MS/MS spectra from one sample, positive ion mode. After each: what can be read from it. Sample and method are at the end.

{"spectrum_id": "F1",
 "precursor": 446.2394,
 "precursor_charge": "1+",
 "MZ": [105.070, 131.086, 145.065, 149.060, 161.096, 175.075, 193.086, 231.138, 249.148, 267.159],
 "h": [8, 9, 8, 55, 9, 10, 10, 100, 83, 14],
 "annotation": ["C8H9+", "C10H11+", "C10H9O+", "C9H9O2+", "C11H13O+", "C11H11O2+", "C11H13O3+", "C15H19O2+", "C15H21O3+", "C15H23O4+"]}
Call: C21H36NO9+; most likely C21H32O9 as [M+NH4]+. No structure assigned. Confidence 0.99. tR 5.1 min.

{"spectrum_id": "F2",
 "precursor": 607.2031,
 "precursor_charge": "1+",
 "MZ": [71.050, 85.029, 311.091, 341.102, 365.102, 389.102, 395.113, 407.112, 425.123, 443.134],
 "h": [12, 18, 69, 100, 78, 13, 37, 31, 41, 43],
 "annotation": ["C4H7O+", "C4H5O2+", "C18H15O5+", "C19H17O6+", "C21H17O6+", "", "C22H19O7+", "", "C23H21O8+", "C23H23O9+"]}
Call: Putatively embinin (C29H34O14, [M+H]+): COc1ccc(-c2cc(=O)c3c(O)c(C4OC(CO)C(O)C(O)C4OC4OC(C)C(O)C(O)C4O)c(OC)cc3o2)cc1 Regioisomers cannot be ruled out by MS2. tR 5.1 min.

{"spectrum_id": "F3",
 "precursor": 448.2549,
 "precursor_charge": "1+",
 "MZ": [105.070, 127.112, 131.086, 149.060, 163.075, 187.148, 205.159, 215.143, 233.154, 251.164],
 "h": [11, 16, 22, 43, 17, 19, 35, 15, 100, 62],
 "annotation": ["C8H9+", "C8H15O+", "C10H11+", "C9H9O2+", "C10H11O2+", "C14H19+", "C14H21O+", "C15H19O+", "C15H21O2+", "C15H23O3+"]}
Call: C21H38NO9+; most likely C21H34O9 as [M+NH4]+. No structure assigned. Confidence 0.96. tR 5.2 min.

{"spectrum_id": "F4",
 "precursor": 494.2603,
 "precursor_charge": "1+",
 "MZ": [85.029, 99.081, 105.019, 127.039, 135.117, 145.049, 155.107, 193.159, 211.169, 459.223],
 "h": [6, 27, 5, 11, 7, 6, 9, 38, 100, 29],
 "annotation": ["C4H5O2+", "C6H11O+", "C3H5O4+", "C6H7O3+", "C10H15+", "C6H9O4+", "C9H15O2+", "C13H21O+", "C13H23O2+", "C22H35O10+"]}
Call: C22H40NO11+; most likely C22H36O11 as [M+NH4]+. No structure assigned. Confidence 0.92. tR 5.2 min.

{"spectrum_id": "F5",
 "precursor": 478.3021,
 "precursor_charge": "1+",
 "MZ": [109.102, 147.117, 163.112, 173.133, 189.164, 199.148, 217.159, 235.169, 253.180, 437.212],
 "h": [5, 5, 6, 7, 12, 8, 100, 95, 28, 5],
 "annotation": ["C8H13+", "C11H15+", "C11H15O+", "C13H17+", "C14H21+", "C15H19+", "C15H21O+", "C15H23O2+", "C15H25O3+", ""]}
Call: C23H44NO9+; most likely C23H40O9 as [M+NH4]+. No structure assigned. Confidence 0.95. tR 5.2 min.

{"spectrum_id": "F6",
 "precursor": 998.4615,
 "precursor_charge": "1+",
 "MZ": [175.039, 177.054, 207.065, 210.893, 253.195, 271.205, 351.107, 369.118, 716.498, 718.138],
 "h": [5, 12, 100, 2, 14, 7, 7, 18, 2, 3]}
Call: Unknown. tR 5.3 min.

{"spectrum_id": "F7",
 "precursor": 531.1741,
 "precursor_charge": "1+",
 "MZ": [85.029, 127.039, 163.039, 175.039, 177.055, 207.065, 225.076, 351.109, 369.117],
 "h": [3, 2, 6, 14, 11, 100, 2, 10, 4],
 "annotation": ["", "", "C9H7O3+", "C10H7O3+", "C10H9O3+", "C11H11O4+", "", "C17H19O8+", ""]}
Call: Ion formula C23H31O14+; adduct and structure open. Likely class: Cinnamic acids and derivatives. Confidence 1.00. tR 5.3 min.

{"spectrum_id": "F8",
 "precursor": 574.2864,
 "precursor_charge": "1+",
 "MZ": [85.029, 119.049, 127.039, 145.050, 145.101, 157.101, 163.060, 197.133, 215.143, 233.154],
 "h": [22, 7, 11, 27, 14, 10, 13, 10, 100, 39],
 "annotation": ["C4H5O2+", "C8H7O+", "C6H7O3+", "C6H9O4+", "C11H13+", "C12H13+", "C6H11O5+", "C15H17+", "C15H19O+", "C15H21O2+"]}
Call: C27H44NO12+; most likely C27H40O12 as [M+NH4]+. No structure assigned. Confidence 0.95. tR 5.4 min.

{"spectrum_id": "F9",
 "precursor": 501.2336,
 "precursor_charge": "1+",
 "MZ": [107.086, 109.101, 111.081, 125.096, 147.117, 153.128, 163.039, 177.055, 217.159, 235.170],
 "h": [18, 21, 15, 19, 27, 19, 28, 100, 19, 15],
 "annotation": ["C8H11+", "C8H13+", "C7H11O+", "C8H13O+", "C11H15+", "C10H17O+", "C9H7O3+", "C10H9O3+", "C15H21O+", "C15H23O2+"]}
Call: Best ion formula, uncertain: C24H37O11+. Confidence 0.58. tR 5.5 min.

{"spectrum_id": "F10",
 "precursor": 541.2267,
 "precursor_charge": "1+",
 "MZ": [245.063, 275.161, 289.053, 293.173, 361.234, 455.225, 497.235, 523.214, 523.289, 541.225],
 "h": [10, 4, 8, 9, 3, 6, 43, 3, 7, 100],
 "annotation": ["C8H14NaO7+", "C15H24NaO3+", "C9H14NaO9+", "C15H26NaO4+", "C20H34NaO4+", "C21H36NaO9+", "C23H38NaO10+", "C24H36NaO11+", "", "C24H38NaO12+ (precursor)"]}
Call: C24H38NaO12+; most likely C24H38O12 as [M+Na]+. No structure assigned. Confidence 0.92. tR 5.5 min.

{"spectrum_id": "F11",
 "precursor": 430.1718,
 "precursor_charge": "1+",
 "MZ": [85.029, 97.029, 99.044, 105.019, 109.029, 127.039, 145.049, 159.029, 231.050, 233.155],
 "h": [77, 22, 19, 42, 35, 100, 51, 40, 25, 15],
 "annotation": ["C4H5O2+", "C5H5O2+", "C5H7O2+", "C3H5O4+", "C6H5O2+", "C6H7O3+", "C6H9O4+", "C6H7O5+", "C9H11O7+", ""]}
Call: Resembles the [M+NH4]+ spectrum of a known compound (Cc1cc(OC2OC(COC(=O)CC(=O)O)C(O)C(O)C2O)c(C(C)C)cc1O, m/z 432.1864); the precursor differs by -H2. Formula C19H24O10, [M+NH4]+. The scaffold is a hypothesis. tR 5.5 min.

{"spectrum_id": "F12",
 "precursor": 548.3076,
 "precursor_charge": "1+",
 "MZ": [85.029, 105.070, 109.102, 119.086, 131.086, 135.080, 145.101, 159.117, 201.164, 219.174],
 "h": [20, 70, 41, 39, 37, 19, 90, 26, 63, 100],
 "annotation": ["C4H5O2+", "C8H9+", "C8H13+", "C9H11+", "C10H11+", "C9H11O+", "C11H13+", "C12H15+", "C15H21+", "C15H23O+"]}
Call: C26H46NO11+; most likely C26H42O11 as [M+NH4]+. No structure assigned. Confidence 0.95. tR 5.5 min.

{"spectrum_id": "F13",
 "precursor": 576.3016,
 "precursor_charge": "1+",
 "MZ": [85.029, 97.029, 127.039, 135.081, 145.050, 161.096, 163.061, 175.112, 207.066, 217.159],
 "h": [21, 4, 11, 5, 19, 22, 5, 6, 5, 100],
 "annotation": ["C4H5O2+", "C5H5O2+", "C6H7O3+", "C9H11O+", "C6H9O4+", "C11H13O+", "C6H11O5+", "C12H15O+", "C11H11O4+", "C15H21O+"]}
Call: C27H46NO12+; most likely C27H42O12 as [M+NH4]+. No structure assigned. Confidence 0.96. tR 5.5 min.

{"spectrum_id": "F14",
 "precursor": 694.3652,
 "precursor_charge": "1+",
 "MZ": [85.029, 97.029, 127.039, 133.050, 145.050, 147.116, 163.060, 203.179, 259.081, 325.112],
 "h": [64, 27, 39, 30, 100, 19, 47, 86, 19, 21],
 "annotation": ["C4H5O2+", "C5H5O2+", "C6H7O3+", "C5H9O4+", "C6H9O4+", "C11H15+", "C6H11O5+", "C15H23+", "C11H15O7+", "C12H21O10+"]}
Call: C32H56NO15+; most likely C32H52O15 as [M+NH4]+. No structure assigned. Confidence 0.98. tR 5.6 min.

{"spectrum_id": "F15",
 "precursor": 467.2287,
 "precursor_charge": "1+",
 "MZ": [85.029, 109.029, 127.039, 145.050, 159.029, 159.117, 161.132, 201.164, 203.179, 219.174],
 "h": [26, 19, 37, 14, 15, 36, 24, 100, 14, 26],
 "annotation": ["C4H5O2+", "C6H5O2+", "C6H7O3+", "C6H9O4+", "C6H7O5+", "C12H15+", "C12H17+", "C15H21+", "C15H23+", "C15H23O+"]}
Call: Ion formula C24H35O9+; adduct and structure open. Likely class: Prenol lipids. Confidence 0.99. tR 5.6 min.

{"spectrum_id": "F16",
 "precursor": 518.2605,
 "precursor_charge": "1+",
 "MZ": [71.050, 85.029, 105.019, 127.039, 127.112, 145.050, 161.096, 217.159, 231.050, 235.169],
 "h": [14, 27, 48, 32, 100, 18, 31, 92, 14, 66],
 "annotation": ["C4H7O+", "C4H5O2+", "C3H5O4+", "C6H7O3+", "C8H15O+", "C6H9O4+", "C11H13O+", "C15H21O+", "C9H11O7+", "C15H23O2+"]}
Call: C24H40NO11+; most likely C24H36O11 as [M+NH4]+. No structure assigned. Likely class: Prenol lipids. Confidence 0.99. tR 5.6 min.

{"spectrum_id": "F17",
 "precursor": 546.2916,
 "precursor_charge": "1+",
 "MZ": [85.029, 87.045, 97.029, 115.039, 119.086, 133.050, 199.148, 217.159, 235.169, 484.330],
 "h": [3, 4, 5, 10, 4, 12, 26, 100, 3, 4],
 "annotation": ["", "", "C5H5O2+", "C5H7O3+", "", "C5H9O4+", "C15H19+", "C15H21O+", "", ""]}
Call: C26H44NO11+; most likely C26H40O11 as [M+NH4]+. No structure assigned. Confidence 0.97. tR 5.6 min.

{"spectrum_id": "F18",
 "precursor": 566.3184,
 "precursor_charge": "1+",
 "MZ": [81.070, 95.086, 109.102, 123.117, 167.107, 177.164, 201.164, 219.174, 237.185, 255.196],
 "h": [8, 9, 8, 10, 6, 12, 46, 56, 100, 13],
 "annotation": ["C6H9+", "C7H11+", "C8H13+", "C9H15+", "C10H15O2+", "C13H21+", "C15H21+", "C15H23O+", "C15H25O2+", "C15H27O3+"]}
Call: C26H48NO12+; most likely C26H44O12 as [M+NH4]+. No structure assigned. Confidence 0.98. tR 5.6 min.

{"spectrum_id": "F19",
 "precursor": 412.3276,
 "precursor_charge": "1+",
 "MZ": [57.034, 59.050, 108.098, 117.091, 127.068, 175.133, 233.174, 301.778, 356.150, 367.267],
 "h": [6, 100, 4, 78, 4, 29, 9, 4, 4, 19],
 "annotation": ["C3H5O+", "C3H7O+", "", "C6H13O2+", "", "C9H19O3+", "", "", "", ""]}
Call: C20H46NO7+; most likely C20H42O7 as [M+NH4]+. No structure assigned. Confidence 0.96. tR 5.7 min.
Ranked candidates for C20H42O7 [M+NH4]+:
- CCOC(C)COC(C)COC(C)COC(C)COC(C)COC(C)CO (0.24)
- CCOCC(C)OCC(C)OCC(C)OCC(C)OCC(C)OCC(C)O (0.20)
- not listed (0.56)

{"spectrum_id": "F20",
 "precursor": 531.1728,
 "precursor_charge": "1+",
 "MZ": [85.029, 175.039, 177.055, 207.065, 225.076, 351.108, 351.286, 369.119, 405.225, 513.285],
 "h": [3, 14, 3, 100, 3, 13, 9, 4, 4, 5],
 "annotation": ["", "C10H7O3+", "", "C11H11O4+", "", "C17H19O8+", "", "C17H21O9+", "", ""]}
Call: Ion formula C23H31O14+; adduct and structure open. Confidence 1.00. tR 5.7 min.

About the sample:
Sample origin: Dischidia
MS platform: Orbitrap Fusion
Study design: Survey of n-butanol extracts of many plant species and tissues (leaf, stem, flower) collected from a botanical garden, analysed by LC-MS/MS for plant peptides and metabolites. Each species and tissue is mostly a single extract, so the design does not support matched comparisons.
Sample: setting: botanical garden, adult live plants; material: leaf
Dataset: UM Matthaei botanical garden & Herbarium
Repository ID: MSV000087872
